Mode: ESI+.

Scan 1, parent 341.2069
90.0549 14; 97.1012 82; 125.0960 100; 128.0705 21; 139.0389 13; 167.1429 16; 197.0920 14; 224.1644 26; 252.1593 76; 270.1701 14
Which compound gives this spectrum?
Best ion formula, uncertain: C17H29N2O5+. (p = 0.81). Eluted at 4.6 min.
Peak formulas, by exact mass: 270.1701: C14H24NO4+ loss of C3H5NO; 252.1593: C14H22NO3+ loss of C3H7NO2; 224.1644: C13H22NO2+; 197.0920: C9H13N2O3+; 167.1429: C11H19O+; 139.0389: C7H7O3+; 128.0705: C6H10NO2+; 125.0960: C8H13O+; 97.1012: C7H13+; 90.0549: C3H8NO2+

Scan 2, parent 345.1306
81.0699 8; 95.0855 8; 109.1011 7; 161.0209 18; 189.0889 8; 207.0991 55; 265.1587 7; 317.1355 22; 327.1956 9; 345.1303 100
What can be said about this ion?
Ion C17H22NaO6+, likely [M+Na]+ of C17H22O6; structure open. (p = 0.94). Eluted at 4.7 min.
Peak formulas, by exact mass: 345.1303: C17H22NaO6+ precursor; 317.1355: C16H22NaO5+ loss of CO; 207.0991: C10H16NaO3+; 189.0889: C10H14NaO2+; 161.0209: C7H6NaO3+; 109.1011: C8H13+; 95.0855: C7H11+; 81.0699: C6H9+

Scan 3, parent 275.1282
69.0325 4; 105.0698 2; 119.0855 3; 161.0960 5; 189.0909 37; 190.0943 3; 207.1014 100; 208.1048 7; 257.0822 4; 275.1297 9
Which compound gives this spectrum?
Ion formula C16H19O4+; adduct and structure open. Possibly formed in the source. (p = 0.94). Eluted at 4.7 min.
Peak formulas, by exact mass: 275.1297: C16H19O4+ precursor; 207.1014: C12H15O3+ loss of C4H4O; 189.0909: C12H13O2+ loss of C4H6O2; 161.0960: C11H13O+

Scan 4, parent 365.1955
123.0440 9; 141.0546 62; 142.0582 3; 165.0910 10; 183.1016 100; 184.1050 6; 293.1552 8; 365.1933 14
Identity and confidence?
Ion formula C20H29O6+; adduct and structure open. (p = 0.97). Eluted at 4.7 min.
Peak formulas, by exact mass: 365.1933: C20H29O6+ precursor; 183.1016: C10H15O3+; 165.0910: C10H13O2+; 141.0546: C7H9O3+; 123.0440: C7H7O2+

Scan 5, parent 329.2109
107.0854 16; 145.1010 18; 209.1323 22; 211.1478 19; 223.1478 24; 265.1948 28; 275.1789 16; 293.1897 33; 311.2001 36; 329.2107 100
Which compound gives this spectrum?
Ion formula C21H29O3+; adduct and structure open. (p = 1.00). Eluted at 4.7 min.
Peak formulas, by exact mass: 329.2107: C21H29O3+ precursor; 311.2001: C21H27O2+ loss of H2O; 293.1897: C21H25O+ loss of 2 H2O; 275.1789: C21H23+ loss of 3 H2O; 265.1948: C20H25+ loss of CH2O2 + H2O; 223.1478: C17H19+; 211.1478: C16H19+; 209.1323: C16H17+; 145.1010: C11H13+; 107.0854: C8H11+

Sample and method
Organism or sample type: Alternaria
Mass spectrometer: Q Exactive
Extract: ethyl acetate
Material: fungal culture extract
Method: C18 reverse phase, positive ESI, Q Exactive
Time: 3 weeks
Data set: Chemical and Genetic Fungal Diversity
